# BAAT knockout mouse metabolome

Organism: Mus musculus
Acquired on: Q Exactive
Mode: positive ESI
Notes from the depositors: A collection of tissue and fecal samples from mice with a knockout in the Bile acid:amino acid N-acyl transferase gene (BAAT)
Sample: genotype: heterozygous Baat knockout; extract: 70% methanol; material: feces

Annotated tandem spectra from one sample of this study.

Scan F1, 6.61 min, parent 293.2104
strong (>30%): 55.0544 [C4H7+] 67.0543 [C5H7+] 79.0540 [C6H7+] 81.0696 [C6H9+] 125.0963 [C8H13O+] 275.2022 293.2107 [C18H29O3+ (precursor)]
medium (5-30%): 55.0180 [C3H3O+] 69.0698 [C5H9+] 83.0852 [C6H11+] 93.0698 [C7H9+] 95.0491 [C6H7O+] 95.0855 [C7H11+] 105.0698 [C8H9+] 107.0851 [C8H11+] 109.0642 [C7H9O+] 109.1011 [C8H13+] 117.0696 [C9H9+] 119.0856 [C9H11+] 121.0645 [C8H9O+] 123.0807 [C8H11O+] 133.1009 [C10H13+]
Which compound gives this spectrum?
Ion formula C18H29O3+; adduct and structure open. (p = 1.00)

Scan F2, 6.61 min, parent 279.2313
strong (>30%): 67.0542 [C5H7+] 81.0698 [C6H9+] 95.0854 [C7H11+] 109.1011 [C8H13+] 279.2314 [C18H31O2+ (precursor)]
medium (5-30%): 55.0544 [C4H7+] 69.0699 [C5H9+] 79.0541 [C6H7+] 83.0853 [C6H11+] 93.0697 [C7H9+] 105.0698 [C8H9+] 107.0855 [C8H11+] 119.0854 [C9H11+] 121.1010 [C9H13+] 123.1165 [C9H15+] 133.1010 [C10H13+] 135.1166 [C10H15+] 137.1325 [C10H17+] 147.1165 [C11H15+] 161.1320 [C12H17+] 243.2101 [C18H27+ (loss of 2 H2O)] 261.2207 [C18H29O+ (loss of H2O)]
What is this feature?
Ion formula C18H31O2+; adduct and structure open. (p = 1.00)

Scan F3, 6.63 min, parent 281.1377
strong (>30%): 55.0544 [C4H7+] 67.0543 [C5H7+] 69.0334 [C4H5O+] 69.0698 [C5H9+] 81.0698 [C6H9+] 83.0854 [C6H11+] 95.0854 [C7H11+] 107.0854 [C8H11+] 109.1010 [C8H13+] 133.0648 [C9H9O+] 135.0804 [C9H11O+]
medium (5-30%): 57.0336 [C3H5O+] 68.0575 79.0542 [C6H7+] 82.0731 93.0697 [C7H9+] 96.0888 97.1012 [C7H13+] 105.0697 [C8H9+] 110.1045 119.0851 [C9H11+] 121.1013 [C9H13+]
Identity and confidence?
Ion formula C15H21O5+; adduct and structure open. (p = 0.96)

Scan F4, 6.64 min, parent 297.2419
strong (>30%): 67.0542 [C5H7+] 69.0698 [C5H9+] 81.0698 [C6H9+] 93.0697 [C7H9+] 95.0854 [C7H11+] 109.1011 [C8H13+] 279.2313 [C18H31O2+ (loss of H2O)] 297.2418 [C18H33O3+ (precursor)]
medium (5-30%): 55.0544 [C4H7+] 71.0491 [C4H7O+] 79.0541 [C6H7+] 83.0854 [C6H11+] 85.0646 [C5H9O+] 97.1011 [C7H13+] 105.0698 [C8H9+] 107.0854 [C8H11+] 119.0852 [C9H11+] 121.1010 [C9H13+] 123.1167 [C9H15+] 135.1167 [C10H15+] 137.1323 [C10H17+] 261.2207 [C18H29O+ (loss of 2 H2O)]
What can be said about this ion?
Ion formula C18H33O3+; adduct and structure open. (p = 1.00)

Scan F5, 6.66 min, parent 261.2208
strong (>30%): 121.1011 [C9H13+] 261.2208 [C18H29O+ (precursor)]
medium (5-30%): 55.0545 [C4H7+] 67.0543 [C5H7+] 69.0698 [C5H9+] 79.0541 [C6H7+] 81.0698 [C6H9+] 93.0698 [C7H9+] 95.0855 [C7H11+] 105.0699 [C8H9+] 107.0854 [C8H11+] 109.1011 [C8H13+] 119.0856 [C9H11+] 131.0855 [C10H11+] 133.1013 [C10H13+] 135.1167 [C10H15+] 145.1011 [C11H13+] 147.1166 [C11H15+] 149.1323 [C11H17+] 159.1169 [C12H15+] 161.1322 [C12H17+] 243.2105 [C18H27+ (loss of H2O)]
Identity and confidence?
Ion formula C18H29O+; adduct and structure open. (p = 1.00)

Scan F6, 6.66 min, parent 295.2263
strong (>30%): 55.0544 [C4H7+] 67.0542 [C5H7+] 69.0699 [C5H9+] 79.0541 [C6H7+] 81.0698 [C6H9+] 93.0699 [C7H9+] 95.0854 [C7H11+] 107.0855 [C8H11+] 109.1013 [C8H13+] 121.1011 [C9H13+] 277.2155 [C18H29O2+ (loss of H2O)] 295.2263 [C18H31O3+ (precursor)]
medium (5-30%): 71.0854 [C5H11+] 83.0856 [C6H11+] 95.0491 [C6H7O+] 97.1014 [C7H13+] 99.0803 [C6H11O+] 105.0697 [C8H9+] 119.0853 [C9H11+] 125.0960 [C8H13O+] 133.0648 [C9H9O+] 135.1167 [C10H15+]
What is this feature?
Ion formula C18H31O3+; adduct and structure open. (p = 1.00)

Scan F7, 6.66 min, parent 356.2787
strong (>30%): 356.2786 [C20H38NO4+ (precursor)]
medium (5-30%): 55.0544 [C4H7+] 60.0445 [C2H6NO+] 67.0542 [C5H7+] 69.0698 [C5H9+] 81.0698 [C6H9+] 93.0698 [C7H9+] 95.0854 [C7H11+] 107.0852 [C8H11+] 109.1011 [C8H13+] 121.1012 [C9H13+] 158.1538 [C9H20NO+] 296.2563 314.2679 [C18H36NO3+ (loss of C2H2O)]
weak (<5%): 79.0540 [C6H7+] 83.0854 [C6H11+] 105.0698 [C8H9+] 119.0852 [C9H11+] 123.1166 [C9H15+] 135.1167 [C10H15+] 154.1225 [C9H16NO+] 172.1326 [C9H18NO2+]
Identity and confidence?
Ion formula C20H38NO4+; adduct and structure open. (p = 1.00)

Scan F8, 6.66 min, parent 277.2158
strong (>30%): 79.0541 [C6H7+] 81.0697 [C6H9+] 93.0698 [C7H9+] 277.2159 [C18H29O2+ (precursor)]
medium (5-30%): 55.0544 [C4H7+] 67.0542 [C5H7+] 69.0698 [C5H9+] 95.0490 [C6H7O+] 95.0854 [C7H11+] 105.0698 [C8H9+] 107.0854 [C8H11+] 119.0855 [C9H11+] 121.1011 [C9H13+] 133.1009 [C10H13+] 135.1166 [C10H15+] 137.0596 [C8H9O2+] 147.1165 [C11H15+] 149.1323 [C11H17+] 161.1322 [C12H17+] 163.1112 [C11H15O+] 259.2059 [C18H27O+ (loss of H2O)]
weak (<5%): 55.0181 [C3H3O+]
What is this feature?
Ion formula C18H29O2+; adduct and structure open. (p = 1.00)

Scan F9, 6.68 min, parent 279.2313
strong (>30%): 67.0542 [C5H7+] 81.0698 [C6H9+] 95.0854 [C7H11+] 109.1011 [C8H13+] 279.2313 [C18H31O2+ (precursor)]
medium (5-30%): 55.0544 [C4H7+] 69.0699 [C5H9+] 79.0541 [C6H7+] 83.0854 [C6H11+] 93.0698 [C7H9+] 97.0647 [C6H9O+] 105.0698 [C8H9+] 107.0854 [C8H11+] 119.0853 [C9H11+] 121.1010 [C9H13+] 123.1167 [C9H15+] 133.1009 [C10H13+] 135.1167 [C10H15+] 147.1166 [C11H15+] 161.1325 [C12H17+] 243.2101 [C18H27+ (loss of 2 H2O)] 261.2210 [C18H29O+ (loss of H2O)]
What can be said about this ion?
Ion formula C18H31O2+; adduct and structure open. (p = 1.00)

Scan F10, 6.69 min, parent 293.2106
strong (>30%): 81.0697 [C6H9+] 151.1118 [C10H15O+] 293.2103 [C18H29O3+ (precursor)]
medium (5-30%): 55.0544 [C4H7+] 67.0542 [C5H7+] 69.0699 [C5H9+] 79.0540 [C6H7+] 81.0333 [C5H5O+] 83.0853 [C6H11+] 93.0698 [C7H9+] 95.0490 [C6H7O+] 95.0852 [C7H11+] 101.0595 [C5H9O2+] 105.0698 [C8H9+] 107.0490 [C7H7O+] 107.0854 [C8H11+] 109.1012 [C8H13+] 119.0851 [C9H11+] 123.0801 [C8H11O+] 133.1013 [C10H13+] 145.1008 [C11H13+] 275.2001 [C18H27O2+ (loss of H2O)]
What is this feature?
Ion formula C18H29O3+; adduct and structure open. (p = 1.00)

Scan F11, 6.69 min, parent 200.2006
strong (>30%): 200.2006 [C12H26NO+ (precursor)]
medium (5-30%): 57.0699 [C4H9+] 71.0490 [C4H7O+] 74.0963 [C4H12N+] 81.0696 [C6H9+] 88.0755 [C4H10NO+] 130.1589 [C8H20N+ (loss of C4H6O)] 144.1378 [C8H18NO+ (loss of C4H8)]
weak (<5%): 55.0545 [C4H7+] 55.9376 56.0842 67.0542 [C5H7+] 70.0650 [C4H8N+] 83.0852 [C6H11+] 91.0663 122.0971 123.1169 [C9H15+ (loss of C3H11NO)]
Which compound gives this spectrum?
C12H26NO+; most likely C12H25NO as [M+H]+. No structure assigned. (p = 0.97).
Ranked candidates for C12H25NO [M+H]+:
N,N-dibutylbutanamide, CCCCN(CCCC)C(=O)CCC: 0.47
not listed: 0.53

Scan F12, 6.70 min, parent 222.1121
strong (>30%): 58.0653 [C3H8N+] 119.0490 [C8H7O+] 135.0438 [C8H7O2+ (loss of C4H9NO)] 178.1225 [C11H16NO+ (loss of CO2)] 222.1121 [C12H16NO3+ (precursor)]
medium (5-30%): 59.0730 107.0489 [C7H7O+] 118.0416 [C8H6O+•] 163.0388 [C9H7O3+ (loss of C3H9N)]
weak (<5%): 60.0810 [C3H10N+] 90.0461 104.1096 111.9683 124.0200 129.9786
Which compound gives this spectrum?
Ion formula C12H16NO3+; adduct and structure open. (p = 1.00)

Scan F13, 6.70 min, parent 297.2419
strong (>30%): 67.0542 [C5H7+] 69.0698 [C5H9+] 81.0698 [C6H9+] 93.0698 [C7H9+] 95.0854 [C7H11+] 109.1010 [C8H13+] 279.2311 [C18H31O2+ (loss of H2O)]
medium (5-30%): 55.0544 [C4H7+] 71.0490 [C4H7O+] 79.0541 [C6H7+] 83.0854 [C6H11+] 85.0647 [C5H9O+] 97.1012 [C7H13+] 107.0854 [C8H11+] 121.1010 [C9H13+] 123.1168 [C9H15+] 133.1011 [C10H13+] 135.1166 [C10H15+] 137.1322 [C10H17+] 243.2099 [C18H27+ (loss of 3 H2O)] 261.2209 [C18H29O+ (loss of 2 H2O)] 297.2423 [C18H33O3+ (precursor)]
Which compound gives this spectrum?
Ion formula C18H33O3+; adduct and structure open. (p = 1.00)

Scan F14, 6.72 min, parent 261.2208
strong (>30%): 121.1010 [C9H13+] 261.2207 [C18H29O+ (precursor)]
medium (5-30%): 55.0543 [C4H7+] 67.0543 [C5H7+] 69.0697 [C5H9+] 79.0541 [C6H7+] 81.0697 [C6H9+] 93.0698 [C7H9+] 95.0854 [C7H11+] 105.0697 [C8H9+] 107.0853 [C8H11+] 109.1010 [C8H13+] 119.0857 [C9H11+] 131.0858 [C10H11+] 133.1009 [C10H13+] 135.1165 [C10H15+] 145.1012 [C11H13+] 147.1166 [C11H15+] 149.1330 [C11H17+] 161.1320 [C12H17+] 243.2103 [C18H27+ (loss of H2O)]
weak (<5%): 173.1324 [C13H17+ (loss of C5H12O)]
What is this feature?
Ion formula C18H29O+; adduct and structure open. (p = 1.00)

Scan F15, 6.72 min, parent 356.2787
strong (>30%): 81.0698 [C6H9+] 356.2786 [C20H38NO4+ (precursor)]
medium (5-30%): 55.0545 [C4H7+] 60.0445 [C2H6NO+] 67.0542 [C5H7+] 69.0698 [C5H9+] 79.0540 [C6H7+] 83.0853 [C6H11+] 93.0697 [C7H9+] 95.0854 [C7H11+] 109.1011 [C8H13+] 154.1224 [C9H16NO+] 296.2588 [C18H34NO2+ (loss of C2H4O2)] 314.2686 [C18H36NO3+ (loss of C2H2O)]
weak (<5%): 91.0541 [C7H7+] 105.0699 [C8H9+] 107.0854 [C8H11+] 121.1011 [C9H13+] 123.1167 [C9H15+] 133.1007 [C10H13+] 135.1169 [C10H15+] 158.1536 [C9H20NO+]
What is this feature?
Ion formula C20H38NO4+; adduct and structure open. (p = 1.00)

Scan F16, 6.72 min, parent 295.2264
strong (>30%): 55.0544 [C4H7+] 67.0542 [C5H7+] 69.0698 [C5H9+] 79.0541 [C6H7+] 81.0697 [C6H9+] 93.0698 [C7H9+] 95.0853 [C7H11+] 107.0855 [C8H11+] 109.1011 [C8H13+] 121.1013 [C9H13+] 277.2160 [C18H29O2+ (loss of H2O)] 295.2263 [C18H31O3+ (precursor)]
medium (5-30%): 55.0181 [C3H3O+] 71.0854 [C5H11+] 83.0854 [C6H11+] 91.0650 99.0803 [C6H11O+] 105.0697 [C8H9+] 133.0644 [C9H9O+] 133.1013 [C10H13+] 135.1168 [C10H15+] 139.1116 [C9H15O+]
What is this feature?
Ion formula C18H31O3+; adduct and structure open. (p = 1.00)

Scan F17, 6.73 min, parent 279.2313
strong (>30%): 67.0542 [C5H7+] 81.0698 [C6H9+] 95.0854 [C7H11+] 109.1011 [C8H13+] 279.2313 [C18H31O2+ (precursor)]
medium (5-30%): 55.0544 [C4H7+] 69.0698 [C5H9+] 79.0541 [C6H7+] 83.0854 [C6H11+] 93.0698 [C7H9+] 97.0647 [C6H9O+] 97.1011 [C7H13+] 105.0698 [C8H9+] 107.0854 [C8H11+] 119.0856 [C9H11+] 121.1010 [C9H13+] 123.1166 [C9H15+] 133.1010 [C10H13+] 135.1165 [C10H15+] 137.1325 [C10H17+] 147.1167 [C11H15+] 261.2207 [C18H29O+ (loss of H2O)]
What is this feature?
Ion formula C18H31O2+; adduct and structure open. (p = 1.00)

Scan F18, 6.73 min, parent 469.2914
strong (>30%): 98.9841 [H4O4P+] 155.0102 [C3H8O5P+]
medium (5-30%): 55.0544 [C4H7+] 57.0337 [C3H5O+] 57.0700 [C4H9+] 69.0698 [C5H9+] 83.0854 [C6H11+] 97.1010 [C7H13+] 173.0210 [C3H10O6P+] 229.0468 [C6H14O7P+]
weak (<5%): 67.0542 71.0854 75.0440 81.0699 85.1010 95.0853 [C7H11+] 104.1070 109.1012 111.1167 116.9947 184.0727 395.2538
What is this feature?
Lipid LPG O-16:1 (C22H45O8P, [M+H]+); chains and positions are not fixed. (p = 0.93)

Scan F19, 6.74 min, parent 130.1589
strong (>30%): 88.1119 [C5H14N+ (loss of C3H6)] 130.1589 [C8H20N+ (precursor)]
medium (5-30%): 57.0701 [C4H9+ (loss of C4H11N)] 87.0039
weak (<5%): 71.0490 74.0233 74.0963 [C4H12N+ (loss of C4H8)] 77.9985 84.0442 84.0806 86.0966 89.0591 96.0091 113.9636
Which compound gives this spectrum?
Ion formula C8H20N+; adduct and structure open. Possibly formed in the source. (p = 1.00)

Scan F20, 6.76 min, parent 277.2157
strong (>30%): 67.0542 [C5H7+] 79.0541 [C6H7+] 81.0697 [C6H9+] 93.0699 [C7H9+] 95.0854 [C7H11+] 107.0853 [C8H11+] 121.1007 [C9H13+] 277.2148 [C18H29O2+ (precursor)]
medium (5-30%): 55.0544 [C4H7+] 57.0698 [C4H9+] 69.0699 [C5H9+] 83.0854 [C6H11+] 95.0489 [C6H7O+] 97.1008 [C7H13+] 105.0696 [C8H9+] 119.0852 [C9H11+] 133.1004 [C10H13+] 135.1167 [C10H15+] 137.0593 [C8H9O2+] 147.1160 [C11H15+] 149.1325 [C11H17+] 259.2056 [C18H27O+ (loss of H2O)]
Identity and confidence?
Ion formula C18H29O2+; adduct and structure open. (p = 1.00)
